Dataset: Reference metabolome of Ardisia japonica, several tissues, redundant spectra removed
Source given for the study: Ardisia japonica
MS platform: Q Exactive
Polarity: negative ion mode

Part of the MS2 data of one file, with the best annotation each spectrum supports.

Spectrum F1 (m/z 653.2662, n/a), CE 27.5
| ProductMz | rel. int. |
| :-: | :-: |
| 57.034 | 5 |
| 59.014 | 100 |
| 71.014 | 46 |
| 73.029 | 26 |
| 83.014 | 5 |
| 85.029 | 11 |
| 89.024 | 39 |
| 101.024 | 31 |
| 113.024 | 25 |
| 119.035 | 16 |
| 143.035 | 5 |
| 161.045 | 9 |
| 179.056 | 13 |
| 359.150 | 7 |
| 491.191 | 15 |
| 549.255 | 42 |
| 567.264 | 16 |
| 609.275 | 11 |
Composition C28H45O17-; not identified further.
Assigned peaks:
  m/z 57.034 C3H5O-
  m/z 59.014 C2H3O2-
  m/z 71.014 C3H3O2-
  m/z 73.029 C3H5O2-
  m/z 83.014 C4H3O2-
  m/z 85.029 C4H5O2-
  m/z 89.024 C3H5O3-
  m/z 101.024 C4H5O3-
  m/z 113.024 C5H5O3-
  m/z 119.035 C4H7O4-
  m/z 143.035 C6H7O4-
  m/z 161.045 C6H9O5-
  m/z 179.056 C6H11O6-
  m/z 359.150 C20H23O6-
  m/z 491.191 C25H31O10- loss of C3H14O7
  m/z 549.255 C25H41O13- loss of C3H4O4
  m/z 567.264 C25H43O14- loss of C3H2O3

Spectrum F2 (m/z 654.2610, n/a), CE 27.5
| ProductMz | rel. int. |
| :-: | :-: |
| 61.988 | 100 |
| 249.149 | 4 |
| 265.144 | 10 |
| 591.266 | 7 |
Precursor ion composition C27H44NO17-; no structure assigned.
Assigned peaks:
  m/z 249.149 C15H21O3-
  m/z 265.144 C15H21O4-

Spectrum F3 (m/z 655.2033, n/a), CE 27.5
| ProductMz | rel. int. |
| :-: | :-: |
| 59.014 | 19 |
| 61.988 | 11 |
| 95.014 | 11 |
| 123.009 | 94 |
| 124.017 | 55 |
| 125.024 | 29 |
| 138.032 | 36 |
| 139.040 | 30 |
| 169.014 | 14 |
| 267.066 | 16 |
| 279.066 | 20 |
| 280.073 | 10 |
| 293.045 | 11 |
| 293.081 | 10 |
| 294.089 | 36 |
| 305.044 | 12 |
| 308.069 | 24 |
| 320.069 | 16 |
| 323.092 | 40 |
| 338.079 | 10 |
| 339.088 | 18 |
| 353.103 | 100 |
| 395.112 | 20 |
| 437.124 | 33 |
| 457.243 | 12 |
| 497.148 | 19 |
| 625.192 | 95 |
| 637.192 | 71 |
Composition C33H35O14-; not identified further.
Assigned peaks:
  m/z 59.014 C2H3O2-
  m/z 95.014 C5H3O2-
  m/z 124.017 C6H4O3-•
  m/z 125.024 C6H5O3-
  m/z 138.032 C7H6O3-•
  m/z 139.040 C7H7O3-
  m/z 169.014 C7H5O5-
  m/z 267.066 C16H11O4-
  m/z 279.066 C17H11O4-
  m/z 293.081 C18H13O4-
  m/z 294.089 C18H14O4-•
  m/z 308.069 C18H12O5-•
  m/z 320.069 C19H12O5-•
  m/z 323.092 C19H15O5-
  m/z 339.088 C19H15O6-
  m/z 353.103 C20H17O6-
  m/z 437.124 C24H21O8-
  m/z 625.192 C32H33O13- loss of CH2O
  m/z 637.192 C33H33O13- loss of H2O

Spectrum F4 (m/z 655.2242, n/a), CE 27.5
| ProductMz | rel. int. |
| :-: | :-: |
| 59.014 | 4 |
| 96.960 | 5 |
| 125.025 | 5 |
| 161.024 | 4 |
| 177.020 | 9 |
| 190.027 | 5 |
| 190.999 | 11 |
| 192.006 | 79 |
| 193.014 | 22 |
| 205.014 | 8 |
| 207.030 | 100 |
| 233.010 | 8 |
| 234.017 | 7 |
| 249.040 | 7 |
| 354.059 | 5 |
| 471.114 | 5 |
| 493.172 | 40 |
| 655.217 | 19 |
Ion C30H39O16-, likely [M-H]- of C30H40O16; structure open.
Assigned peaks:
  m/z 59.014 C2H3O2-
  m/z 125.025 C6H5O3-
  m/z 161.024 C9H5O3-
  m/z 177.020 C9H5O4-
  m/z 193.014 C9H5O5-
  m/z 207.030 C10H7O5-
  m/z 249.040 C12H9O6-
  m/z 471.114 C20H23O13- loss of C10H16O3
  m/z 493.172 C24H29O11- loss of C6H10O5
  m/z 655.217 C30H39O16- (precursor)

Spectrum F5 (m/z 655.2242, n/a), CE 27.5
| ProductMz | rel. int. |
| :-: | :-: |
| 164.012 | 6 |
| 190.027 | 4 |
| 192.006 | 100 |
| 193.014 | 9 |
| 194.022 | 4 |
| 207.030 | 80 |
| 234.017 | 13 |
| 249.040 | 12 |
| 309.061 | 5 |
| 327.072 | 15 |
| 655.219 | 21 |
Ion C30H39O16-, likely [M-H]- of C30H40O16; structure open.
Assigned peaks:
  m/z 193.014 C9H5O5-
  m/z 207.030 C10H7O5-
  m/z 234.017 C11H6O6-•
  m/z 249.040 C12H9O6-
  m/z 309.061 C14H13O8-
  m/z 327.072 C14H15O9-
  m/z 655.219 C30H39O16- (precursor)

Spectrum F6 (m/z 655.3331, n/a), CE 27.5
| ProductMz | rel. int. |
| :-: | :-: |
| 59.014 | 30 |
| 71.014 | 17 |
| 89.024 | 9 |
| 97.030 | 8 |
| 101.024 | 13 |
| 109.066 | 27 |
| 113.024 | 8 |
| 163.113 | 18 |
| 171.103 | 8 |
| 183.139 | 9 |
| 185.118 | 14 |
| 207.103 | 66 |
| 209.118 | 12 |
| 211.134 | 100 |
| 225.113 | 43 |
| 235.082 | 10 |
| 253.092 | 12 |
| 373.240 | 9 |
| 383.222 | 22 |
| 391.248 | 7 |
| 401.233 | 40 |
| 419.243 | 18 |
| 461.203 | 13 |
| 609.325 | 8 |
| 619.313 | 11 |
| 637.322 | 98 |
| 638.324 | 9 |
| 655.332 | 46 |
Best ion formula, uncertain: C33H51O13-.
Assigned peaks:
  m/z 59.014 C2H3O2-
  m/z 71.014 C3H3O2-
  m/z 89.024 C3H5O3-
  m/z 97.030 C5H5O2-
  m/z 101.024 C4H5O3-
  m/z 109.066 C7H9O-
  m/z 113.024 C5H5O3-
  m/z 163.113 C11H15O-
  m/z 171.103 C9H15O3-
  m/z 183.139 C11H19O2-
  m/z 185.118 C10H17O3-
  m/z 207.103 C12H15O3-
  m/z 209.118 C12H17O3-
  m/z 211.134 C12H19O3-
  m/z 225.113 C12H17O4-
  m/z 235.082 C9H15O7-
  m/z 253.092 C9H17O8-
  m/z 373.240 C23H33O4-
  m/z 383.222 C24H31O4-
  m/z 401.233 C24H33O5-
  m/z 419.243 C24H35O6-
  m/z 461.203 C21H33O11- loss of C12H18O2
  m/z 619.313 C33H47O11- loss of 2 H2O
  m/z 637.322 C33H49O12- loss of H2O
  m/z 655.332 C33H51O13- (precursor)

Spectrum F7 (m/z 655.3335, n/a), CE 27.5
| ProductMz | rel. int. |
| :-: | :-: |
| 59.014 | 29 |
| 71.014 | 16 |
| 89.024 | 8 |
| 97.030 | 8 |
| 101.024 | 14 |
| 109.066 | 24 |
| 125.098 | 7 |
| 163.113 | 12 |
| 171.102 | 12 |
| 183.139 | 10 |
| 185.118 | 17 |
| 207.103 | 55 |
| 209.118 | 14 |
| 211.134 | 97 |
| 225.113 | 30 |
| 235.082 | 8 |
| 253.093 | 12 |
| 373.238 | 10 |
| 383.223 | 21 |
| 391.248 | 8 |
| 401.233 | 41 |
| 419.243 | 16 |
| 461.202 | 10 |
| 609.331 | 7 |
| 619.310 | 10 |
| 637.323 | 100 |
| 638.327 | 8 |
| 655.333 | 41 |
Best ion formula, uncertain: C33H51O13-.
Assigned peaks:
  m/z 59.014 C2H3O2-
  m/z 71.014 C3H3O2-
  m/z 89.024 C3H5O3-
  m/z 97.030 C5H5O2-
  m/z 101.024 C4H5O3-
  m/z 109.066 C7H9O-
  m/z 125.098 C8H13O-
  m/z 163.113 C11H15O-
  m/z 171.102 C9H15O3-
  m/z 183.139 C11H19O2-
  m/z 185.118 C10H17O3-
  m/z 207.103 C12H15O3-
  m/z 209.118 C12H17O3-
  m/z 211.134 C12H19O3-
  m/z 225.113 C12H17O4-
  m/z 235.082 C9H15O7-
  m/z 253.093 C9H17O8-
  m/z 373.238 C23H33O4-
  m/z 383.223 C24H31O4-
  m/z 391.248 C23H35O5-
  m/z 401.233 C24H33O5-
  m/z 419.243 C24H35O6-
  m/z 637.323 C33H49O12- loss of H2O
  m/z 655.333 C33H51O13- (precursor)

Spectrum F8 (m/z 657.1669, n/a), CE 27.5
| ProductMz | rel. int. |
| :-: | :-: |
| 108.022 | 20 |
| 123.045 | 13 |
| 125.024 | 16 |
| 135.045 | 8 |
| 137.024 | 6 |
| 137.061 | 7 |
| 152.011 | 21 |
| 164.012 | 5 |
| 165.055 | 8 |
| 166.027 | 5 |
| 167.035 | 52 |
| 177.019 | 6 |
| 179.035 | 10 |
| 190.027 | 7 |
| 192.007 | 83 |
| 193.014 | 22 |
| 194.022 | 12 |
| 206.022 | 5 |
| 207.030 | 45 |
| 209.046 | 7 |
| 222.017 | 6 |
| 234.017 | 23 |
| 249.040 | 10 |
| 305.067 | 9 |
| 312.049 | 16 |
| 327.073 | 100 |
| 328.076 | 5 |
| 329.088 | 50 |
Composition C28H33O18-; not identified further.
Assigned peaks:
  m/z 108.022 C6H4O2-•
  m/z 123.045 C7H7O2-
  m/z 125.024 C6H5O3-
  m/z 135.045 C8H7O2-
  m/z 137.024 C7H5O3-
  m/z 137.061 C8H9O2-
  m/z 152.011 C7H4O4-•
  m/z 165.055 C9H9O3-
  m/z 167.035 C8H7O4-
  m/z 177.019 C9H5O4-
  m/z 179.035 C9H7O4-
  m/z 193.014 C9H5O5-
  m/z 194.022 C9H6O5-•
  m/z 207.030 C10H7O5-
  m/z 209.046 C10H9O5-
  m/z 234.017 C11H6O6-•
  m/z 249.040 C12H9O6-
  m/z 305.067 C15H13O7-
  m/z 312.049 C13H12O9-•
  m/z 327.073 C14H15O9-
  m/z 329.088 C14H17O9-

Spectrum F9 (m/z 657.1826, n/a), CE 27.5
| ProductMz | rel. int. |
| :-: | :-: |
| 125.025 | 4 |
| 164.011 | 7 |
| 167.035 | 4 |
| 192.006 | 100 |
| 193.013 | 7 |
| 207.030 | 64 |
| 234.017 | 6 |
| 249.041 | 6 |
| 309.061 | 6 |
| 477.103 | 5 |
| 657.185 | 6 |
Best ion formula, uncertain: C32H33O15-.
Assigned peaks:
  m/z 125.025 C6H5O3-
  m/z 167.035 C8H7O4-
  m/z 207.030 C10H7O5-
  m/z 249.041 C12H9O6-
  m/z 309.061 C14H13O8-
  m/z 477.103 C22H21O12- loss of C10H12O3
  m/z 657.185 C32H33O15- (precursor)

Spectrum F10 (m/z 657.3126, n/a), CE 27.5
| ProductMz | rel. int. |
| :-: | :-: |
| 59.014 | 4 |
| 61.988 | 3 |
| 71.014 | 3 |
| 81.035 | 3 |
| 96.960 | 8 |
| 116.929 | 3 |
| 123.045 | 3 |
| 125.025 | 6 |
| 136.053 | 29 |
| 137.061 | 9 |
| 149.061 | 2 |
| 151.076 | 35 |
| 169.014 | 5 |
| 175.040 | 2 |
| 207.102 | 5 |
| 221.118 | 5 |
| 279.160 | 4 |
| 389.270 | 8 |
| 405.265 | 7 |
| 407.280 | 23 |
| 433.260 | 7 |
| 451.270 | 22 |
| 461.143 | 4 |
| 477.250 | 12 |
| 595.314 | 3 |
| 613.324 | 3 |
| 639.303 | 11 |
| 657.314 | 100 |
Best ion formula, uncertain: C32H49O14-.
Assigned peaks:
  m/z 59.014 C2H3O2-
  m/z 71.014 C3H3O2-
  m/z 81.035 C5H5O-
  m/z 123.045 C7H7O2-
  m/z 125.025 C6H5O3-
  m/z 136.053 C8H8O2-•
  m/z 137.061 C8H9O2-
  m/z 149.061 C9H9O2-
  m/z 151.076 C9H11O2-
  m/z 169.014 C7H5O5-
  m/z 175.040 C10H7O3-
  m/z 207.102 C12H15O3-
  m/z 221.118 C13H17O3-
  m/z 279.160 C16H23O4-
  m/z 389.270 C24H37O4-
  m/z 405.265 C24H37O5-
  m/z 407.280 C24H39O5-
  m/z 433.260 C25H37O6-
  m/z 451.270 C25H39O7-
  m/z 477.250 C26H37O8- loss of C6H12O6
  m/z 595.314 C31H47O11- loss of CH2O3
  m/z 613.324 C31H49O12- loss of CO2
  m/z 639.303 C32H47O13- loss of H2O
  m/z 657.314 C32H49O14- (precursor)

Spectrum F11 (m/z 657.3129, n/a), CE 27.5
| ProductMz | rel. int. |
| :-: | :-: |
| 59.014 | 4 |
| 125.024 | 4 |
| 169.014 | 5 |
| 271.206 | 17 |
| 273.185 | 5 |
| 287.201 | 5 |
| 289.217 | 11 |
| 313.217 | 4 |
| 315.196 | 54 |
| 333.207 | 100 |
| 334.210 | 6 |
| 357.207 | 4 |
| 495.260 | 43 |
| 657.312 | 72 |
Composition C32H49O14-; not identified further.
Assigned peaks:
  m/z 59.014 C2H3O2-
  m/z 125.024 C6H5O3-
  m/z 169.014 C7H5O5-
  m/z 271.206 C19H27O-
  m/z 273.185 C18H25O2-
  m/z 287.201 C19H27O2-
  m/z 289.217 C19H29O2-
  m/z 313.217 C21H29O2-
  m/z 315.196 C20H27O3-
  m/z 333.207 C20H29O4-
  m/z 357.207 C22H29O4-
  m/z 495.260 C26H39O9- loss of C6H10O5
  m/z 657.312 C32H49O14- (precursor)

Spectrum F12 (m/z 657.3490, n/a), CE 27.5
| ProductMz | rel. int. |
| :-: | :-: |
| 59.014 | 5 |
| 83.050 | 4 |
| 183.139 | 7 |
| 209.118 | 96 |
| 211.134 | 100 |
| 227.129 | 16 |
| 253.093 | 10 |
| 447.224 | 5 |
Best ion formula, uncertain: C33H53O13-.
Assigned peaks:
  m/z 59.014 C2H3O2-
  m/z 83.050 C5H7O-
  m/z 183.139 C11H19O2-
  m/z 209.118 C12H17O3-
  m/z 211.134 C12H19O3-
  m/z 227.129 C12H19O4-
  m/z 253.093 C9H17O8-
  m/z 447.224 C21H35O10-

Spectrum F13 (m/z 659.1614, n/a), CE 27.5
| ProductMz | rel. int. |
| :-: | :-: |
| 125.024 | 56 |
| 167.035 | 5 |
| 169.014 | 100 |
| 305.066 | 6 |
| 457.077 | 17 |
Ion C31H31O16-, likely [M-H]- of C31H32O16; structure open.
Assigned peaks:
  m/z 125.024 C6H5O3-
  m/z 167.035 C8H7O4-
  m/z 169.014 C7H5O5-
  m/z 305.066 C15H13O7-
  m/z 457.077 C22H17O11-
Ranked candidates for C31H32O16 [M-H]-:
  Punicatannin C, COc1cc(C2Oc3c(OC)cc(C(=O)OCC4OC(OC(=O)c5cc(O)c(O)c(O)c5)C(O)C(O)C4O)cc3C2CO)ccc1O, p=0.18
  none of these, p=0.82

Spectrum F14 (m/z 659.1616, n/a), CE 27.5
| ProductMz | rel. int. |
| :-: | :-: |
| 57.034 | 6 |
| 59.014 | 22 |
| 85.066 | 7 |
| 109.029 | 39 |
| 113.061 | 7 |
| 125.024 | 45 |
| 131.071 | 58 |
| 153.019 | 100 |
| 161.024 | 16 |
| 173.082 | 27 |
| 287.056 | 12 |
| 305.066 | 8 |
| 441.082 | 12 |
Best ion formula, uncertain: C31H31O16-.
Assigned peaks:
  m/z 57.034 C3H5O-
  m/z 59.014 C2H3O2-
  m/z 85.066 C5H9O-
  m/z 109.029 C6H5O2-
  m/z 113.061 C6H9O2-
  m/z 125.024 C6H5O3-
  m/z 131.071 C6H11O3-
  m/z 153.019 C7H5O4-
  m/z 161.024 C9H5O3-
  m/z 173.082 C8H13O4-
  m/z 287.056 C15H11O6-
  m/z 305.066 C15H13O7-
  m/z 441.082 C22H17O10-

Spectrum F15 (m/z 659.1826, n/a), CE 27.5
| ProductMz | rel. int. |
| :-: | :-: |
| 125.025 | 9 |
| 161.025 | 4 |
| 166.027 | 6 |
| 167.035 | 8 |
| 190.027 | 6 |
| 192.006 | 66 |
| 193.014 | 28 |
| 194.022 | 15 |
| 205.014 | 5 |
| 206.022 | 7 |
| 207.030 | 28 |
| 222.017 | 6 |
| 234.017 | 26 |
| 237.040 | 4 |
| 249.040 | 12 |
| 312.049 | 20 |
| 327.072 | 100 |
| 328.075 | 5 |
Best ion formula, uncertain: C28H35O18-.
Assigned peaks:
  m/z 125.025 C6H5O3-
  m/z 161.025 C9H5O3-
  m/z 167.035 C8H7O4-
  m/z 193.014 C9H5O5-
  m/z 194.022 C9H6O5-•
  m/z 207.030 C10H7O5-
  m/z 234.017 C11H6O6-•
  m/z 237.040 C11H9O6-
  m/z 249.040 C12H9O6-
  m/z 312.049 C13H12O9-•
  m/z 327.072 C14H15O9-

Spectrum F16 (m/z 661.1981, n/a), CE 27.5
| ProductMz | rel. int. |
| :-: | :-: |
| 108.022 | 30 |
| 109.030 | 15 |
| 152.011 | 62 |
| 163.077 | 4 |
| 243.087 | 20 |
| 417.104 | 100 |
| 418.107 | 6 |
Formula only (level 4): C28H38O18, [M-H]-.
Assigned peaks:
  m/z 108.022 C6H4O2-•
  m/z 109.030 C6H5O2-
  m/z 152.011 C7H4O4-•
  m/z 163.077 C10H11O2-
  m/z 243.087 C11H15O6-
  m/z 417.104 C17H21O12-

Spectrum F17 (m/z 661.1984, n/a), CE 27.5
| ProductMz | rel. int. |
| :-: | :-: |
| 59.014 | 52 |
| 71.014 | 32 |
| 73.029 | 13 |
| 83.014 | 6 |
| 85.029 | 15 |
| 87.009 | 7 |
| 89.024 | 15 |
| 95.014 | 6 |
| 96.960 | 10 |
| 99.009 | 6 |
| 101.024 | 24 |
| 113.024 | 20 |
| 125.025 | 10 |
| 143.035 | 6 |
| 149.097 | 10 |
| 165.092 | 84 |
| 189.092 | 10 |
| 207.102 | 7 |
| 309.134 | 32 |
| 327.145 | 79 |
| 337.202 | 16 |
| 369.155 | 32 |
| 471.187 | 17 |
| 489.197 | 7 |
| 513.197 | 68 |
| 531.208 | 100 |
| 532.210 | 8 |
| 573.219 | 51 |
Best ion formula, uncertain: C28H37O18-.
Assigned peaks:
  m/z 59.014 C2H3O2-
  m/z 71.014 C3H3O2-
  m/z 73.029 C3H5O2-
  m/z 83.014 C4H3O2-
  m/z 85.029 C4H5O2-
  m/z 87.009 C3H3O3-
  m/z 89.024 C3H5O3-
  m/z 95.014 C5H3O2-
  m/z 99.009 C4H3O3-
  m/z 101.024 C4H5O3-
  m/z 113.024 C5H5O3-
  m/z 125.025 C6H5O3-
  m/z 143.035 C6H7O4-
  m/z 149.097 C10H13O-
  m/z 165.092 C10H13O2-
  m/z 189.092 C12H13O2-
  m/z 207.102 C12H15O3-
  m/z 309.134 C16H21O6-
  m/z 327.145 C16H23O7-
  m/z 337.202 C19H29O5-
  m/z 369.155 C18H25O8-
  m/z 471.187 C22H31O11- loss of C6H6O7
  m/z 489.197 C22H33O12- loss of C6H4O6
  m/z 513.197 C24H33O12- loss of C4H4O6
  m/z 531.208 C24H35O13- loss of C4H2O5
  m/z 573.219 C26H37O14- loss of C2O4

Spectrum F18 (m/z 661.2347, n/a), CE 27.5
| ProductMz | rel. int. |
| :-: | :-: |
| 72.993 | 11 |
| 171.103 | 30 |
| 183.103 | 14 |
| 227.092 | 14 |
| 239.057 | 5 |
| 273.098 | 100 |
Precursor ion composition C29H41O17-; no structure assigned.
Assigned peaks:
  m/z 72.993 C2HO3-
  m/z 171.103 C9H15O3-
  m/z 183.103 C10H15O3-
  m/z 227.092 C11H15O5-
  m/z 239.057 C11H11O6-
  m/z 273.098 C12H17O7-

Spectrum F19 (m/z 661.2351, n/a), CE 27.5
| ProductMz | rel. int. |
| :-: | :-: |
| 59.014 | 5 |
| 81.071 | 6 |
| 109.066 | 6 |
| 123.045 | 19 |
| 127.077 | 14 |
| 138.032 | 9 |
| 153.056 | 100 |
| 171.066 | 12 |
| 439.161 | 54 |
Ion C29H41O17-, likely [M+CH3COO]- of C27H38O15; structure open.
Assigned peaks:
  m/z 59.014 C2H3O2-
  m/z 81.071 C6H9-
  m/z 109.066 C7H9O-
  m/z 123.045 C7H7O2-
  m/z 127.077 C7H11O2-
  m/z 153.056 C8H9O3-
  m/z 171.066 C8H11O4-
  m/z 439.161 C21H27O10-

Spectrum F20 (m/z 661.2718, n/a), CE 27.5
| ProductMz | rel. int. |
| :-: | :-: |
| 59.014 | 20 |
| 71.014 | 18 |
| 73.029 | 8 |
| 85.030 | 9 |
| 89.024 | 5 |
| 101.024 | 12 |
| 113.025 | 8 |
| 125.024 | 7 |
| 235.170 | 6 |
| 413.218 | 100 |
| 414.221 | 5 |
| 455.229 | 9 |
Composition C30H45O16-; not identified further.
Assigned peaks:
  m/z 59.014 C2H3O2-
  m/z 71.014 C3H3O2-
  m/z 73.029 C3H5O2-
  m/z 85.030 C4H5O2-
  m/z 89.024 C3H5O3-
  m/z 101.024 C4H5O3-
  m/z 113.025 C5H5O3-
  m/z 125.024 C6H5O3-
  m/z 235.170 C15H23O2-
  m/z 413.218 C21H33O8-
  m/z 455.229 C23H35O9-
